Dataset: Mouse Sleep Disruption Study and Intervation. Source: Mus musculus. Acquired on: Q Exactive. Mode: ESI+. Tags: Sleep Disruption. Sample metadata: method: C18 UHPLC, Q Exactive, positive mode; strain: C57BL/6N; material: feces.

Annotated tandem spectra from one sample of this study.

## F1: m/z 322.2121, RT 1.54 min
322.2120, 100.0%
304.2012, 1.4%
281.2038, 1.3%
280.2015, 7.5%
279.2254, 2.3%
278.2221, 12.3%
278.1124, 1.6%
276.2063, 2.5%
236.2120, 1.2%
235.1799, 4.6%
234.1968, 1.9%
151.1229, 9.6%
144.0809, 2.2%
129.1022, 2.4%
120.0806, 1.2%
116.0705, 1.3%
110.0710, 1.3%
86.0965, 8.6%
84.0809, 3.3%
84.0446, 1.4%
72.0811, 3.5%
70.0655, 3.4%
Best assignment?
Ion C17H28N3O3+, likely [M+H]+ of C17H27N3O3; structure open. Likely class: Carboxylic acids and derivatives. Confidence 0.75.
Peak assignments: 70.0655: C4H8N+; 72.0811: C4H10N+; 84.0446: C4H6NO+; 84.0809: C5H10N+; 86.0965: C5H12N+; 110.0710: C5H8N3+; 116.0705: C5H10NO2+; 120.0806: C8H10N+; 129.1022: C6H13N2O+; 144.0809: C10H10N+; 151.1229: C9H15N2+; 234.1968: C14H24N3+ (loss of C3H4O3); 235.1799: C14H23N2O+ (loss of C3H5NO2); 236.2120: C14H26N3+ (loss of C3H2O3); 276.2063: C16H26N3O+ (loss of CH2O2); 278.2221: C16H28N3O+ (loss of CO2); 280.2015: C15H26N3O2+ (loss of C2H2O); 304.2012: C17H26N3O2+ (loss of H2O); 322.2120: C17H28N3O3+ (precursor)

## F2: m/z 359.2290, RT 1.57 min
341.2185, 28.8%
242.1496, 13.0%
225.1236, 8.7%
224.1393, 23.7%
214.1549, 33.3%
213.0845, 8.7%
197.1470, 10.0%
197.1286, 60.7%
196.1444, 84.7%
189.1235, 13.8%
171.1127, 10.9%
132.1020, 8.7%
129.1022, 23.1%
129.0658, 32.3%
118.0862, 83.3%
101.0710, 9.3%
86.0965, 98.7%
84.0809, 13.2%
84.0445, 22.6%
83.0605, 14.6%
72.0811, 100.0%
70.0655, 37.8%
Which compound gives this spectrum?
Ion C16H31N4O5+, likely [M+H]+ of C16H30N4O5; structure open. Confidence 0.99.
Possible structures for C16H30N4O5 [M+H]+ (probability): Gln-Leu-Val, CC(C)CC(NC(=O)C(N)CCC(N)=O)C(=O)NC(C(=O)O)C(C)C, p=0.12; Gln-Ile-Val, CCC(C)C(NC(=O)C(N)CCC(N)=O)C(=O)NC(C(=O)O)C(C)C, p=0.08; not listed, p=0.80
Peak assignments: 70.0655: C4H8N+; 72.0811: C4H10N+; 83.0605: C4H7N2+; 84.0445: C4H6NO+; 84.0809: C5H10N+; 86.0965: C5H12N+; 101.0710: C4H9N2O+; 118.0862: C5H12NO2+; 129.0658: C5H9N2O2+; 129.1022: C6H13N2O+; 132.1020: C6H14NO2+; 171.1127: C8H15N2O2+; 189.1235: C8H17N2O3+; 196.1444: C10H18N3O+; 197.1286: C10H17N2O2+; 214.1549: C10H20N3O2+; 224.1393: C11H18N3O2+; 225.1236: C11H17N2O3+; 242.1496: C11H20N3O3+; 341.2185: C16H29N4O4+ (loss of H2O)

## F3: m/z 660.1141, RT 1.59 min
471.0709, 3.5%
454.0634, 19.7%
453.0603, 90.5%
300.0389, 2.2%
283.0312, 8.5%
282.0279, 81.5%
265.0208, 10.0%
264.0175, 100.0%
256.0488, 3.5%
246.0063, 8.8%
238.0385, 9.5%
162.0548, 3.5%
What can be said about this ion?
No confident match or formula.

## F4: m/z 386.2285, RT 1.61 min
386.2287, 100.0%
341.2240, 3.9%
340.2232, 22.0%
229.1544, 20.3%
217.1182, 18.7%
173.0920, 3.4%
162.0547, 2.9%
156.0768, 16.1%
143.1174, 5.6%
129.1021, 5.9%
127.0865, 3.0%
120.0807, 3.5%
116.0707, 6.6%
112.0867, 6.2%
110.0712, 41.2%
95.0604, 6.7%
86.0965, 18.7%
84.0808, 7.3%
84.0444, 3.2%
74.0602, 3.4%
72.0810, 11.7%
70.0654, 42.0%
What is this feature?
Ion formula probably C18H32N3O6+. Confidence 0.74.
Peak assignments: 70.0654: C4H8N+; 72.0810: C4H10N+; 74.0602: C3H8NO+; 84.0444: C4H6NO+; 84.0808: C5H10N+; 86.0965: C5H12N+; 95.0604: C5H7N2+; 110.0712: C5H8N3+; 112.0867: C5H10N3+; 116.0707: C5H10NO2+; 120.0807: C8H10N+; 127.0865: C6H11N2O+; 129.1021: C6H13N2O+; 143.1174: C7H15N2O+; 156.0768: C6H10N3O2+; 162.0547: C9H8NO2+; 173.0920: C7H13N2O3+; 217.1182: C9H17N2O4+; 229.1544: C11H21N2O3+; 340.2232: C17H30N3O4+ (loss of CH2O2); 386.2287: C18H32N3O6+ (precursor)

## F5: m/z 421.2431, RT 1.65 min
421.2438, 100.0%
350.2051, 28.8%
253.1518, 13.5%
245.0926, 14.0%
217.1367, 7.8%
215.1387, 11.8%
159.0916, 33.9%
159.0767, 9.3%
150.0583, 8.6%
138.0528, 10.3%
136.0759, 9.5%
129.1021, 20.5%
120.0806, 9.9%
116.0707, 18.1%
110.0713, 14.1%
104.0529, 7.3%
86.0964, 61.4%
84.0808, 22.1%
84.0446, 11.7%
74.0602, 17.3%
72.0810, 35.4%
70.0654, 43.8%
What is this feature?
Ion C19H34N4NaO5+, likely [M+Na]+ of C19H34N4O5; structure open. Likely class: Polypeptides. This ion alone may not settle the call. Confidence 0.91.
Peak assignments: 70.0654: C4H8N+; 72.0810: C4H10N+; 74.0602: C3H8NO+; 84.0446: C4H6NO+; 84.0808: C5H10N+; 86.0964: C5H12N+; 110.0713: C5H8N3+; 116.0707: C5H10NO2+; 120.0806: C8H10N+; 129.1021: C6H13N2O+; 136.0759: C8H10NO+; 138.0528: C5H9NNaO2+; 159.0767: C6H11N2O3+; 159.0916: C10H11N2+; 215.1387: C10H19N2O3+; 350.2051: C16H29N3NaO4+ (loss of C3H5NO); 421.2438: C19H34N4NaO5+ (precursor)

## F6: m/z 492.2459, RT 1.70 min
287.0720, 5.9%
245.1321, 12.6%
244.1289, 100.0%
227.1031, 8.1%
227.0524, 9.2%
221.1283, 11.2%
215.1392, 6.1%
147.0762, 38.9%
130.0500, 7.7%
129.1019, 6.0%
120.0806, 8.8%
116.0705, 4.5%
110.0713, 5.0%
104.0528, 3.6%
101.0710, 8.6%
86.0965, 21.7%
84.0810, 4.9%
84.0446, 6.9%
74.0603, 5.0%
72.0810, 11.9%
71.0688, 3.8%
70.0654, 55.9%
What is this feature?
Ion C23H34N5O7+, likely [M+H]+ of C23H33N5O7; structure open. Likely class: Polypeptides. Confidence 0.97.
Possible structures for C23H33N5O7 [M+H]+ (probability): CC(O)C(N)C(=O)NC(Cc1ccccc1)C(=O)N1CCCC1C(=O)NC(CCC(N)=O)C(=O)O (in silico), p=0.15; not listed, p=0.85
Peak assignments: 70.0654: C4H8N+; 72.0810: C4H10N+; 74.0603: C3H8NO+; 84.0446: C4H6NO+; 84.0810: C5H10N+; 86.0965: C5H12N+; 101.0710: C4H9N2O+; 110.0713: C5H8N3+; 116.0705: C5H10NO2+; 120.0806: C8H10N+; 129.1019: C6H13N2O+; 130.0500: C5H8NO3+; 147.0762: C5H11N2O3+; 215.1392: C10H19N2O3+; 221.1283: C12H17N2O2+; 227.1031: C10H15N2O4+; 244.1289: C10H18N3O4+

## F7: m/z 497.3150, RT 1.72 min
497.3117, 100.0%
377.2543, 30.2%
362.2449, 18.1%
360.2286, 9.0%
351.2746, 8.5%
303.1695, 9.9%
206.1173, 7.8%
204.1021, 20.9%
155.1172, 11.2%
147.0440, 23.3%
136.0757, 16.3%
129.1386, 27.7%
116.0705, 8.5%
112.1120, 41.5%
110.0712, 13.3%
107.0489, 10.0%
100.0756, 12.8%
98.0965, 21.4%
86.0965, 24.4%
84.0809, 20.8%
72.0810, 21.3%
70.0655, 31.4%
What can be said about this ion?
Ion C28H41N4O4+, likely [M+H]+ of C28H40N4O4; structure open. Confidence 0.90.
Possible structures for C28H40N4O4 [M+H]+ (probability): O=C1CC(c2ccc(O)cc2)NCCCNCCCCN(C(=O)CCc2ccc(O)cc2)CCCN1 (in silico), p=0.20; not listed, p=0.80
Peak assignments: 70.0655: C4H8N+; 72.0810: C4H10N+; 84.0809: C5H10N+; 86.0965: C5H12N+; 98.0965: C6H12N+; 100.0756: C5H10NO+; 107.0489: C7H7O+; 110.0712: C5H8N3+; 112.1120: C7H14N+; 116.0705: C5H10NO2+; 129.1386: C7H17N2+; 136.0757: C8H10NO+; 147.0440: C9H7O2+; 155.1172: C8H15N2O+; 204.1021: C12H14NO2+; 206.1173: C12H16NO2+; 303.1695: C17H23N2O3+; 351.2746: C19H35N4O2+; 360.2286: C20H30N3O3+; 377.2543: C20H33N4O3+; 497.3117: C28H41N4O4+ (precursor)

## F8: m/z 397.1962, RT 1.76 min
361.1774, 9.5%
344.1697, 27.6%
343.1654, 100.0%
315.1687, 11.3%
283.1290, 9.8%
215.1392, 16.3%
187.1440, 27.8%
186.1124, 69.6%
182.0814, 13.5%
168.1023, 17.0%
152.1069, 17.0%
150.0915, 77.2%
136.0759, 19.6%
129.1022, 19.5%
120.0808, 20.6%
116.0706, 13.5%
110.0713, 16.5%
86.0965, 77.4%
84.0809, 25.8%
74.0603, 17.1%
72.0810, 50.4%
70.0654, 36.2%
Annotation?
Ion C19H29N2O7+, likely [M+H]+ of C19H28N2O7; structure open. Confidence 0.91.
Peak assignments: 70.0654: C4H8N+; 72.0810: C4H10N+; 74.0603: C3H8NO+; 84.0809: C5H10N+; 86.0965: C5H12N+; 116.0706: C5H10NO2+; 120.0808: C8H10N+; 129.1022: C6H13N2O+; 136.0759: C8H10NO+; 150.0915: C9H12NO+; 152.1069: C9H14NO+; 168.1023: C9H14NO2+; 182.0814: C9H12NO3+; 186.1124: C9H16NO3+; 187.1440: C9H19N2O2+; 215.1392: C10H19N2O3+; 283.1290: C13H19N2O5+; 315.1687: C18H23N2O3+ (loss of CH6O4); 343.1654: C19H23N2O4+ (loss of 3 H2O); 361.1774: C19H25N2O5+ (loss of 2 H2O)
